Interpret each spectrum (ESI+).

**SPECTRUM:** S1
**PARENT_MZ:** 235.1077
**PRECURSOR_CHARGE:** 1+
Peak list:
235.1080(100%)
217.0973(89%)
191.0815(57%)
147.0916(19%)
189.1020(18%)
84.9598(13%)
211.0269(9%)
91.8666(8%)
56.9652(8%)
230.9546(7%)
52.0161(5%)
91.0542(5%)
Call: C12H15N2O3+; most likely C12H14N2O3 as [M+H]+. No structure assigned. Confidence 0.93. Observed at 171 s.
Peaks: 235.1080 C12H15N2O3+ (precursor); 217.0973 C12H13N2O2+ (loss of H2O); 191.0815 C10H11N2O2+ (loss of C2H4O); 189.1020 C11H13N2O+ (loss of CH2O2); 147.0916 C9H11N2+ (loss of C3H4O3); 91.0542 C7H7+ (loss of C5H8N2O3)
Chance of each structure for C12H14N2O3 [M+H]+: 4-(2-hydroxyethyl)-6,7-dimethyl-1H-quinoxaline-2,3-dione, Cc1cc2[nH]c(=O)c(=O)n(CCO)c2cc1C, p=11%; something else, p=89%

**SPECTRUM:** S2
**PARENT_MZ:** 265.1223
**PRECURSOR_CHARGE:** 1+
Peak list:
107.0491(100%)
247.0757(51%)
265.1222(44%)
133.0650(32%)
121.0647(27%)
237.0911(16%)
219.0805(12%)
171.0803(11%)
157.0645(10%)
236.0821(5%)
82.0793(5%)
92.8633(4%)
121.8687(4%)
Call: Ion formula C18H17O2+; adduct and structure open. Confidence 1.00. Observed at 189 s.
Peaks: 265.1222 C18H17O2+ (precursor); 237.0911 C16H13O2+ (loss of C2H4); 219.0805 C16H11O+ (loss of C2H6O); 171.0803 C12H11O+ (loss of C6H6O); 157.0645 C11H9O+ (loss of C7H8O); 133.0650 C9H9O+ (loss of C9H8O); 121.0647 C8H9O+ (loss of C10H8O); 107.0491 C7H7O+ (loss of C11H10O)
Chance of each structure: 5,6,11,12-tetrahydrochrysene-2,8-diol, Oc1ccc2c(c1)CCC1=C2CCc2cc(O)ccc21 as [M+H]+, p=6%; 3'-methyl-2,2'-spirobi[1,3-dihydroindene]-1',5,5'-triol, CC1c2cc(O)ccc2C(O)C12Cc1ccc(O)cc1C2 as [M+H-H2O]+, p=4%; something else, p=90%

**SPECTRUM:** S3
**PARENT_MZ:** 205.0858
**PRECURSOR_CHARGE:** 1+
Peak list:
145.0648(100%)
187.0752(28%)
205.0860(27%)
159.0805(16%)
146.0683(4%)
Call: Ion formula C12H13O3+; adduct and structure open. Confidence 1.00. Observed at 193 s.
Peaks: 205.0860 C12H13O3+ (precursor); 187.0752 C12H11O2+ (loss of H2O); 159.0805 C11H11O+ (loss of CH2O2); 145.0648 C10H9O+ (loss of C2H4O2)

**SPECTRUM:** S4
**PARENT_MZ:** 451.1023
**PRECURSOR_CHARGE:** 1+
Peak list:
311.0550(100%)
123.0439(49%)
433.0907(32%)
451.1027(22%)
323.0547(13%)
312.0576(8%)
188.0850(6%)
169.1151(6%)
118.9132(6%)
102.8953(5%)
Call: C24H19O9+; most likely C24H18O9 as [M+H]+. No structure assigned. Confidence 0.97. Observed at 200 s.
Peaks: 451.1027 C24H19O9+ (precursor); 433.0907 C24H17O8+ (loss of H2O); 323.0547 C18H11O6+ (loss of C6H8O3); 311.0550 C17H11O6+ (loss of C7H8O3); 123.0439 C7H7O2+

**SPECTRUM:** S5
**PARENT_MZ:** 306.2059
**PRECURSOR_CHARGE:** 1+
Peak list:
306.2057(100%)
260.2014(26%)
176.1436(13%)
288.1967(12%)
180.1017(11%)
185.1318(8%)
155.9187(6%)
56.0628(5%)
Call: C18H28NO3+; most likely C18H27NO3 as [M+H]+. No structure assigned. Confidence 0.74. Observed at 203 s.
Peaks: 306.2057 C18H28NO3+ (precursor); 288.1967 C18H26NO2+ (loss of H2O); 260.2014 C17H26NO+ (loss of CH2O2); 185.1318 C14H17+ (loss of C4H11NO3); 180.1017 C10H14NO2+ (loss of C8H14O); 176.1436 C12H18N+ (loss of C6H10O3)

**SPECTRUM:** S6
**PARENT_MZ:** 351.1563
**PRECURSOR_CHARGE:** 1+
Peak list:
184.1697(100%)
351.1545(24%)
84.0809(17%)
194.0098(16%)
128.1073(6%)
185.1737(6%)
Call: C18H27N2OS2+; most likely C18H26N2OS2 as [M+H]+. No structure assigned. Likely class: Benzothiazoles. Confidence 0.92. Observed at 231 s.
Peaks: 351.1545 C18H27N2OS2+ (precursor); 194.0098 C9H8NS2+ (loss of C9H19NO); 184.1697 C11H22NO+ (loss of C7H5NS2); 128.1073 C7H14NO+; 84.0809 C5H10N+
Chance of each structure for C18H26N2OS2 [M+H]+: CC1(C)CC(O)CC(C)(C)N1CCSc1nc2ccccc2s1 (in silico), p=21%; something else, p=79%

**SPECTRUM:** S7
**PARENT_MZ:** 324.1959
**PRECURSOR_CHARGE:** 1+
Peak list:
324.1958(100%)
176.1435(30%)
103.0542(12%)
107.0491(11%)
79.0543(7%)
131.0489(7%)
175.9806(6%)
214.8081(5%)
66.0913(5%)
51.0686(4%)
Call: Ion formula C21H26NO2+; adduct and structure open. Confidence 0.99. Observed at 263 s.
Peaks: 324.1958 C21H26NO2+ (precursor); 176.1435 C12H18N+ (loss of C9H8O2); 131.0489 C9H7O+ (loss of C12H19NO); 107.0491 C7H7O+; 103.0542 C8H7+; 79.0543 C6H7+

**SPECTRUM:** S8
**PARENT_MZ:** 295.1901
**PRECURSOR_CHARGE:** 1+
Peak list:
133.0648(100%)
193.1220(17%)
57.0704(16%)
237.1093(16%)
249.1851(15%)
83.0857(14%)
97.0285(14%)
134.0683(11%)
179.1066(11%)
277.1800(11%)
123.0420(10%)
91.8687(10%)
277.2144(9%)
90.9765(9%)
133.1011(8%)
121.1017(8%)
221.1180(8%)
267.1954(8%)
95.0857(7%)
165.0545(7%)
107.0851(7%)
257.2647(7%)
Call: Ion formula C17H27O4+; adduct and structure open. Confidence 0.98. Observed at 331 s.
Peaks: 277.1800 C17H25O3+ (loss of H2O); 267.1954 C16H27O3+ (loss of CO); 249.1851 C16H25O2+ (loss of CH2O2); 221.1180 C13H17O3+ (loss of C4H10O); 193.1220 C12H17O2+ (loss of C5H10O2); 179.1066 C11H15O2+ (loss of C6H12O2); 165.0545 C9H9O3+ (loss of C8H18O); 133.1011 C10H13+ (loss of C7H14O4); 133.0648 C9H9O+ (loss of C8H18O3); 121.1017 C9H13+ (loss of C8H14O4); 107.0851 C8H11+ (loss of C9H16O4); 97.0285 C5H5O2+ (loss of C12H22O2); 95.0857 C7H11+; 83.0857 C6H11+; 57.0704 C4H9+

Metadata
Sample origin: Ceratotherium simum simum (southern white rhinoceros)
Acquired on: Q Exactive
Sample: material: feces; method: C18 reverse phase, positive ESI, Q Exactive; sex: female; setting: zoo; latitude and longitude as deposited: 32.88 N, 117.23 W; extract: methanol-water (1:1); health: healthy
Dataset: SD Zoo - Rhino fecal samples 2019
Tags: Rhino, fecal
